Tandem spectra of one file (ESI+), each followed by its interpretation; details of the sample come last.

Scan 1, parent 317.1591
peak_list = [(81.070,33,"C6H9+"),(91.054,44,"C7H7+"),(93.070,22,"C7H9+"),(95.049,38,"C6H7O+"),(105.070,26,"C8H9+"),(107.049,23,"C7H7O+"),(109.101,45,"C8H13+"),(119.085,39,"C9H11+"),(133.101,93,"C10H13+"),(143.085,23,"C11H11+"),(151.112,45,"C10H15O+"),(161.096,93,"C11H13O+"),(179.106,74,"C11H15O2+"),(189.091,35,"C12H13O2+"),(197.117,57,"C11H17O3+"),(207.101,25,"C12H15O3+"),(243.122,69,"C12H19O5+"),(317.159,100,"precursor")]
-> Best ion formula, uncertain: C15H25O7+. It comes off at 2.9 min.

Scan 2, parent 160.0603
peak_list = [(86.060,64,"C4H8NO+"),(88.039,49,"C3H6NO2+"),(100.076,8),(101.060,27,"C5H9O2+"),(102.055,14,"C4H8NO2+"),(104.070,8,"C4H10NO2+"),(113.963,8),(114.055,55,"C5H8NO2+"),(114.066,8),(114.092,13),(115.050,13),(118.086,19),(124.076,9),(132.065,100,"C5H10NO3+"),(142.086,14),(142.123,10),(143.081,20),(160.060,52,"precursor")]
-> The ion is C6H10NO4+. It comes off at 0.5 min.

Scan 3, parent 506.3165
peak_list = [(81.070,4,"C6H9+"),(83.049,100,"C5H7O+"),(85.065,3),(87.044,19,"C4H7O2+"),(89.060,46,"C4H9O2+"),(97.065,3),(109.065,9,"C7H9O+"),(113.060,4,"C6H9O2+"),(115.075,3),(127.075,45,"C7H11O2+"),(133.086,26,"C6H13O3+"),(159.102,3),(171.101,12,"C9H15O3+"),(177.112,4),(195.122,3),(215.128,4,"C11H19O4+"),(471.278,3),(489.290,28,"C21H45O12+")]
-> Likely formula C21H44O12 ([M+NH4]+, ion C21H48NO12+). It comes off at 2.6 min.
Ranked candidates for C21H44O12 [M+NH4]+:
- OCCOCCOCC(COCCOCCO)(COCCOCCO)COCCOCCO: 0.11
- OCCOCCOCCOCCOCC(O)CC(O)COCCOCCOCCOCCO (in silico): 0.05
- none of these: 0.84

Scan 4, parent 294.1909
peak_list = [(82.065,5,"C5H8N+"),(86.060,3),(98.060,11,"C5H8NO+"),(104.070,5,"C4H10NO2+"),(110.060,3),(112.076,4,"C6H10NO+"),(122.081,12,"C4H12NO3+"),(128.070,28,"C6H10NO2+"),(142.086,9,"C7H12NO2+"),(146.081,100,"C6H12NO3+"),(158.081,11,"C7H12NO3+"),(160.096,7,"C7H14NO3+"),(176.092,5,"C7H14NO4+"),(180.138,6,"C11H18NO+"),(240.159,5,"C13H22NO3+"),(258.170,29,"C13H24NO4+"),(276.180,14,"C13H26NO5+"),(294.193,9,"precursor")]
-> The ion is C13H28NO6+. It comes off at 1.8 min.

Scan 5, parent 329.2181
peak_list = [(93.070,4,"C7H9+"),(95.085,14,"C7H11+"),(109.101,8,"C8H13+"),(112.087,11,"C5H10N3+"),(115.086,6,"C5H11N2O+"),(116.070,13,"C5H10NO2+"),(119.085,8,"C9H11+"),(130.097,4,"C5H12N3O+"),(137.096,10,"C9H13O+"),(155.106,52,"C9H15O2+"),(158.092,26,"C6H12N3O2+"),(175.119,42,"C6H15N4O2+"),(251.175,6,"C14H23N2O2+"),(267.217,4,"C14H27N4O+"),(270.170,4,"C14H24NO4+"),(294.182,4,"C15H24N3O3+"),(311.207,5,"C15H27N4O3+"),(329.218,100,"precursor")]
-> Likely formula C15H28N4O4 ([M+H]+, ion C15H29N4O4+). It comes off at 2.9 min.

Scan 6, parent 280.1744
peak_list = [(86.060,100,"C4H8NO+"),(87.044,34,"C4H7O2+"),(89.060,14,"C4H9O2+"),(112.076,6,"C6H10NO+"),(130.086,4),(131.070,2),(133.086,3),(174.112,2),(175.097,4),(280.175,47,"precursor")]
-> Likely formula C12H25NO6 ([M+H]+, ion C12H26NO6+). It comes off at 1.2 min.
Ranked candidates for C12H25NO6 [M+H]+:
- NCCCC(=O)OCCOCCOCCOCCO: 0.36
- CC(=O)NCCOCCOCCOCCOCCO (in silico): 0.08
- 4-[2-[2-[2-(2-hydroxyethoxy)ethoxy]ethoxy]ethoxy]butanamide, NC(=O)CCCOCCOCCOCCOCCO: 0.05
- none of these: 0.51

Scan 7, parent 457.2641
peak_list = [(81.070,7,"C6H9+"),(83.049,100,"C5H7O+"),(85.065,6,"C5H9O+"),(87.044,20,"C4H7O2+"),(89.060,24,"C4H9O2+"),(95.049,5,"C6H7O+"),(97.065,6,"C6H9O+"),(99.044,29,"C5H7O2+"),(101.060,13,"C5H9O2+"),(109.065,7,"C7H9O+"),(113.059,47,"C6H9O2+"),(117.054,22,"C5H9O3+"),(127.075,26,"C7H11O2+"),(131.070,46,"C6H11O3+"),(133.086,8,"C6H13O3+"),(141.091,14,"C8H13O2+"),(145.133,16),(175.097,6,"C8H15O4+")]
-> Likely formula C20H40O11 ([M+H]+, ion C20H41O11+). It comes off at 2.9 min.

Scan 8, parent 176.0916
peak_list = [(82.065,5,"C5H8N+"),(84.044,8,"C4H6NO+"),(87.044,8,"C4H7O2+"),(98.060,14,"C5H8NO+"),(100.076,7,"C5H10NO+"),(102.055,7,"C4H8NO2+"),(104.070,14,"C4H10NO2+"),(110.060,10,"C6H8NO+"),(112.075,5,"C6H10NO+"),(113.071,10),(116.070,43,"C5H10NO2+"),(128.070,30,"C6H10NO2+"),(130.086,9,"C6H12NO2+"),(146.081,19,"C6H12NO3+"),(148.097,25,"C6H14NO3+"),(158.081,100,"C7H12NO3+"),(159.076,13),(176.092,47,"precursor")]
-> Best ion formula, uncertain: C7H14NO4+. It comes off at 0.3 min.

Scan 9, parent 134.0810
peak_list = [(75.044,11,"C3H7O2+"),(84.044,30,"C4H6NO+"),(86.060,100,"C4H8NO+"),(86.096,3),(88.039,10,"C3H6NO2+"),(88.076,6,"C4H10NO+"),(90.091,5,"C4H12NO+"),(102.091,7),(104.071,2),(116.070,9,"C5H10NO2+"),(134.081,32,"precursor")]
-> Likely formula C5H11NO3 ([M+H]+, ion C5H12NO3+). It comes off at 0.3 min.

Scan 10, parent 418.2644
peak_list = [(81.070,4),(83.049,100,"C5H7O+"),(87.044,19,"C4H7O2+"),(89.060,78,"C4H9O2+"),(97.065,4),(101.060,13,"C5H9O2+"),(113.060,9,"C6H9O2+"),(115.075,4),(127.075,54,"C7H11O2+"),(133.086,36,"C6H13O3+"),(137.850,4),(171.102,9,"C9H15O3+"),(177.112,6,"C8H17O4+"),(195.122,7,"C8H19O5+"),(261.130,4),(383.228,8,"C17H35O9+"),(401.238,40,"C17H37O10+")]
-> Likely formula C17H36O10 ([M+NH4]+, ion C17H40NO10+). It comes off at 2.3 min.

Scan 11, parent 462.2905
peak_list = [(83.049,100,"C5H7O+"),(85.065,4,"C5H9O+"),(87.044,18,"C4H7O2+"),(89.060,45,"C4H9O2+"),(101.060,4,"C5H9O2+"),(109.065,6,"C7H9O+"),(113.059,6,"C6H9O2+"),(115.075,6,"C6H11O2+"),(127.075,75,"C7H11O2+"),(133.086,24,"C6H13O3+"),(145.086,4),(171.102,9,"C9H15O3+"),(177.112,5,"C8H17O4+"),(193.086,6,"C11H13O3+"),(265.143,23),(339.202,4),(427.252,5,"C19H39O10+"),(445.263,28,"C19H41O11+")]
-> Likely formula C19H40O11 ([M+NH4]+, ion C19H44NO11+). It comes off at 2.5 min.

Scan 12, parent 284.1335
peak_list = [(97.028,12,"C5H5O2+"),(98.060,12,"C5H8NO+"),(104.071,27,"C4H10NO2+"),(122.081,16,"C4H12NO3+"),(128.070,27,"C6H10NO2+"),(146.081,100,"C6H12NO3+"),(152.057,32),(156.065,8,"C7H10NO3+"),(158.081,9,"C7H12NO3+"),(170.081,13,"C8H12NO3+"),(188.091,18,"C8H14NO4+"),(200.091,8,"C9H14NO4+"),(212.092,8,"C10H14NO4+"),(218.102,10,"C9H16NO5+"),(230.103,22,"C10H16NO5+"),(248.113,86,"C10H18NO6+"),(266.123,84,"C10H20NO7+"),(284.130,20)]
-> [M+H]+ of C10H21NO8; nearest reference O=CC(NCC(O)C(O)CO)C(O)C(O)C(O)CO, or a close isomer. It comes off at 0.4 min.

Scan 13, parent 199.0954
peak_list = [(93.070,35,"C7H9+"),(95.049,61,"C6H7O+"),(97.065,16,"C6H9O+"),(99.044,23),(101.034,13),(107.085,22,"C8H11+"),(109.065,35,"C7H9O+"),(111.080,47,"C7H11O+"),(121.065,25,"C8H9O+"),(123.044,10,"C7H7O2+"),(135.080,65),(139.075,100,"C8H11O2+"),(153.090,35,"C9H13O2+"),(154.097,65),(163.075,43,"C10H11O2+"),(171.076,15),(181.086,93,"C10H13O3+"),(199.094,80,"precursor")]
-> Level 3: related to the [M+H]+ ion of 7,8-dihydroxy-3,5,7-trimethyl-8,8a-dihydro-1H-isochromen-6(7H)-one, CC1=CC2=C(C)C(=O)C(C)(O)C(O)C2CO1, with -C2H2 (-26.0157 Da). 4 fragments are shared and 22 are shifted. Likely C10H14O4, observed as [M+H]+. The scaffold is a hypothesis. It comes off at 0.7 min.

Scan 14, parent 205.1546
peak_list = [(83.086,7,"C6H11+"),(98.096,6,"C6H12N+"),(100.112,29,"C6H14N+"),(117.139,14,"C6H17N2+"),(126.091,16,"C7H12NO+"),(143.118,100,"C7H15N2O+"),(187.144,4),(205.155,54,"precursor")]
-> The ion is C9H21N2O3+. Class: Carboxylic acids and derivatives. It comes off at 0.4 min.

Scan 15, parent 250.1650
peak_list = [(87.044,2,"C4H7O2+"),(88.039,11,"C3H6NO2+"),(100.112,71,"C6H14N+"),(104.071,25,"C4H10NO2+"),(112.112,18,"C7H14N+"),(130.123,18),(138.128,6),(146.117,12,"C7H16NO2+"),(158.117,29,"C8H16NO2+"),(168.138,2,"C10H18NO+"),(184.133,5),(186.149,2,"C10H20NO2+"),(204.159,100,"C10H22NO3+"),(232.133,4),(232.154,5,"C11H22NO4+"),(250.165,40,"precursor")]
-> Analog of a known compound (CC(C)CC(NCC(O)C(O)CO)C(=O)O); mass difference +14.0157, +CH2. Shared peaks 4, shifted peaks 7. That gives C11H23NO5 ([M+H]+). The scaffold is a hypothesis. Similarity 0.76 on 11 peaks. It comes off at 0.6 min.

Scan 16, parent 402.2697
peak_list = [(87.044,7,"C4H7O2+"),(89.060,100,"C4H9O2+"),(131.070,3),(133.086,66,"C6H13O3+"),(177.112,16,"C8H17O4+"),(191.127,4),(195.123,3),(235.155,3),(239.149,4),(287.146,2),(385.242,15,"C17H37O9+")]
-> Likely formula C17H36O9 ([M+NH4]+, ion C17H40NO9+). Class: Organooxygen compounds. It comes off at 2.7 min.
Ranked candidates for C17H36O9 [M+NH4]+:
- COCCOCCOCCOCCOCCOCCOCCOCCO: 0.23
- OCCOCCOCCOCCCOCCOCCOCCOCCO (in silico): 0.06
- OCCOCCOCCCOCCOCCOCCOCCOCCO (in silico): 0.03
- none of these: 0.68

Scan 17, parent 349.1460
peak_list = [(171.061,1),(173.078,2,"C6H14NaO4+"),(199.094,5,"C8H16NaO4+"),(213.074,1,"C8H14NaO5+"),(217.105,1,"C8H18NaO5+"),(243.084,1,"C9H16NaO6+"),(243.120,13,"C10H20NaO5+"),(257.100,2,"C10H18NaO6+"),(259.116,1,"C10H20NaO6+"),(270.177,1),(287.114,1),(287.147,11,"C12H24NaO6+"),(291.750,1),(301.125,1,"C12H22NaO7+"),(303.139,2),(349.147,100,"precursor")]
-> Likely formula C13H26O9 ([M+Na]+, ion C13H26NaO9+). It comes off at 1.0 min.
Ranked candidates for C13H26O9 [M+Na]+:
- O=C(O)OCCOCCOCCOCCOCCOCCO: 0.16
- none of these: 0.84

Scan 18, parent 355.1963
peak_list = [(83.049,100,"C5H7O+"),(85.065,5,"C5H9O+"),(87.044,13,"C4H7O2+"),(89.060,12,"C4H9O2+"),(99.044,37,"C5H7O2+"),(101.060,11,"C5H9O2+"),(113.059,18,"C6H9O2+"),(117.054,19,"C5H9O3+"),(127.075,10,"C7H11O2+"),(131.070,52,"C6H11O3+"),(141.054,3),(141.091,9,"C8H13O2+"),(143.070,4,"C7H11O3+"),(157.086,3),(159.102,3),(161.081,5,"C7H13O4+"),(261.133,8,"C12H21O6+"),(319.174,4,"C15H27O7+")]
-> Best ion formula, uncertain: C15H31O9+. Another ion of the same compound would help confirm this. It comes off at 2.4 min.

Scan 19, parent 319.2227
peak_list = [(81.070,3),(83.085,4,"C6H11+"),(97.065,13,"C6H9O+"),(98.096,3),(99.080,3),(100.112,13,"C6H14N+"),(115.075,70,"C6H11O2+"),(126.091,6,"C7H12NO+"),(143.118,95,"C7H15N2O+"),(159.101,15,"C8H15O3+"),(167.034,3),(169.133,4,"C9H17N2O+"),(213.196,5,"C12H25N2O+"),(230.146,2),(239.175,18,"C13H23N2O2+"),(257.185,15,"C13H25N2O3+"),(301.212,18,"C15H29N2O4+"),(319.223,100,"precursor")]
-> Likely formula C15H30N2O5 ([M+H]+, ion C15H31N2O5+). It comes off at 2.6 min.

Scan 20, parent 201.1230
peak_list = [(79.054,7,"C6H7+"),(81.070,62,"C6H9+"),(95.049,12,"C6H7O+"),(95.086,16,"C7H11+"),(96.081,100,"C6H10N+"),(97.065,6,"C6H9O+"),(99.044,7,"C5H7O2+"),(99.080,10,"C6H11O+"),(123.080,11,"C8H11O+"),(127.075,17,"C7H11O2+"),(140.107,29,"C8H14NO+"),(141.055,14,"C7H9O3+"),(155.106,10),(158.117,8,"C8H16NO2+"),(165.090,6),(169.013,8),(169.049,13),(183.113,10,"C9H15N2O2+")]
-> The ion is C9H17N2O3+. It comes off at 2.0 min.

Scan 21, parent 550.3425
peak_list = [(81.070,6,"C6H9+"),(83.049,100,"C5H7O+"),(85.065,4),(87.044,24,"C4H7O2+"),(89.060,51,"C4H9O2+"),(97.065,3),(109.065,14,"C7H9O+"),(113.059,4),(127.075,39,"C7H11O2+"),(131.070,5,"C6H11O3+"),(133.086,30,"C6H13O3+"),(159.101,3),(171.101,11,"C9H15O3+"),(177.112,4,"C8H17O4+"),(215.128,7,"C11H19O4+"),(339.201,4),(515.304,4),(533.316,26,"C23H49O13+")]
-> Likely formula C23H48O13 ([M+NH4]+, ion C23H52NO13+). It comes off at 2.7 min.
Ranked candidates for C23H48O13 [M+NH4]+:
- OCCOCCOCCOCCOCCOCC(O)COCCOCCOCCOCCOCCO (in silico): 0.08
- OCCOCCOCCOCCOCCOCC(O)CC(O)COCCOCCOCCOCCO (in silico): 0.06
- none of these: 0.86

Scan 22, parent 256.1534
peak_list = [(94.065,18,"C6H8N+"),(95.049,1),(134.096,1),(152.107,2,"C9H14NO+"),(186.112,1),(198.112,48,"C10H16NO3+"),(238.144,3,"C13H20NO3+"),(256.154,100,"precursor")]
-> The ion is C13H22NO4+. It comes off at 1.2 min.

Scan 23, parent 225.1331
peak_list = [(83.049,100,"C5H7O+"),(85.065,3),(87.044,7,"C4H7O2+"),(89.060,15,"C4H9O2+"),(99.044,3),(101.060,35,"C5H9O2+"),(107.070,4,"C4H11O3+"),(109.065,4),(115.075,7,"C6H11O2+"),(119.070,7,"C5H11O3+"),(127.075,28,"C7H11O2+"),(137.059,3),(145.086,6,"C7H13O3+"),(165.054,3),(180.042,7),(193.050,5),(207.123,6,"C9H19O5+"),(225.133,17,"precursor")]
-> Likely formula C9H20O6 ([M+H]+, ion C9H21O6+). It comes off at 0.5 min.

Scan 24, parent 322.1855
peak_list = [(82.033,9),(104.070,39,"C4H10NO2+"),(109.101,11,"C8H13+"),(154.123,48,"C9H16NO+"),(166.124,7),(172.133,52,"C9H18NO2+"),(184.133,76,"C10H18NO2+"),(210.148,9,"C12H20NO2+"),(230.139,15,"C11H20NO4+"),(244.917,6),(258.170,19,"C13H24NO4+"),(276.180,100,"C13H26NO5+"),(304.144,13),(322.186,84,"precursor")]
-> Likely formula C14H27NO7 ([M+H]+, ion C14H28NO7+). It comes off at 0.9 min.
Ranked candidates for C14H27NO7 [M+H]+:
- O=C(O)CCCCCCCC(NCC(O)C(O)CO)C(=O)O (in silico): 0.22
- none of these: 0.78

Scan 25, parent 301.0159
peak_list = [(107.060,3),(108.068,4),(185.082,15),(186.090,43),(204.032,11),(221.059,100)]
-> Not annotated. It comes off at 0.6 min.

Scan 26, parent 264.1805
peak_list = [(82.065,3),(88.039,12,"C3H6NO2+"),(98.060,13,"C5H8NO+"),(104.070,23,"C4H10NO2+"),(114.128,74,"C7H16N+"),(126.127,19,"C8H16N+"),(128.070,24,"C6H10NO2+"),(134.081,3),(144.138,21,"C8H18NO+"),(146.081,90,"C6H12NO3+"),(148.977,4),(160.133,10,"C8H18NO2+"),(172.133,27,"C9H18NO2+"),(198.150,7,"C11H20NO2+"),(218.175,100,"C11H24NO3+"),(246.145,3),(246.170,7,"C12H24NO4+"),(264.181,49,"precursor")]
-> Likely formula C12H25NO5 ([M+H]+, ion C12H26NO5+). It comes off at 1.9 min.

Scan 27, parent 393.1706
peak_list = [(167.069,1,"C9H11O3+"),(173.078,1,"C6H14NaO4+"),(199.094,2,"C8H16NaO4+"),(217.104,1,"C8H18NaO5+"),(227.125,1,"C10H20NaO4+"),(231.065,1),(243.120,12,"C10H20NaO5+"),(257.099,1,"C10H18NaO6+"),(287.110,1,"C11H20NaO7+"),(287.146,10,"C12H24NaO6+"),(331.135,1,"C13H24NaO8+"),(331.171,5,"C14H28NaO7+"),(335.166,4,"C13H28NaO8+"),(347.167,1,"C14H28NaO8+"),(349.146,1,"C13H26NaO9+"),(375.161,1,"C15H28NaO9+"),(393.172,100,"precursor")]
-> Likely formula C15H30O10 ([M+Na]+, ion C15H30NaO10+). It comes off at 2.1 min.
Ranked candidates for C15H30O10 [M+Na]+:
- O=C(O)OCCOCCOCCOCCOCCOCCOCCO: 0.11
- O=C(O)C(O)COCCOCCOCCOCCOCCOCCO (in silico): 0.07
- none of these: 0.82

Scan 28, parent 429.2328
peak_list = [(81.070,4),(83.049,100,"C5H7O+"),(85.065,4,"C5H9O+"),(87.044,15,"C4H7O2+"),(89.060,23,"C4H9O2+"),(99.044,34,"C5H7O2+"),(101.060,4),(109.065,7,"C7H9O+"),(113.060,6,"C6H9O2+"),(117.054,13,"C5H9O3+"),(127.075,32,"C7H11O2+"),(133.086,12,"C6H13O3+"),(161.081,4,"C7H13O4+"),(171.101,7,"C9H15O3+"),(261.133,5),(305.159,6),(393.210,4,"C18H33O9+"),(429.233,5,"precursor")]
-> Likely formula C18H36O11 ([M+H]+, ion C18H37O11+). It comes off at 2.5 min.

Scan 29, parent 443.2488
peak_list = [(83.049,100,"C5H7O+"),(85.065,5,"C5H9O+"),(87.044,20,"C4H7O2+"),(89.060,20,"C4H9O2+"),(99.044,72,"C5H7O2+"),(101.060,6,"C5H9O2+"),(109.065,5,"C7H9O+"),(113.060,30,"C6H9O2+"),(115.039,4,"C5H7O3+"),(115.075,6,"C6H11O2+"),(117.054,91,"C5H9O3+"),(127.075,33,"C7H11O2+"),(131.070,39,"C6H11O3+"),(133.086,8,"C6H13O3+"),(141.091,11,"C8H13O2+"),(161.081,7,"C7H13O4+"),(171.102,5,"C9H15O3+"),(443.250,6,"precursor")]
-> Best ion formula, uncertain: C19H39O11+. It comes off at 2.7 min.
Ranked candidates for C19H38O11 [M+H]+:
- O=C(O)CCOCCOCCOCCOCCOCCOCCOCCOCCO: 0.11
- none of these: 0.89

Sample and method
Species named by the depositors: Homo sapiens
MS platform: Q Exactive
Preparation in this study: Surfaces swabbed about 1 min with ethanol-moistened swabs; metabolites extracted with ethanol; analysed by LC-MS on a Q Exactive.
Extract: ethanol
Setting: house
Material: surface swab
Study: Homechem LCMS data
Tags: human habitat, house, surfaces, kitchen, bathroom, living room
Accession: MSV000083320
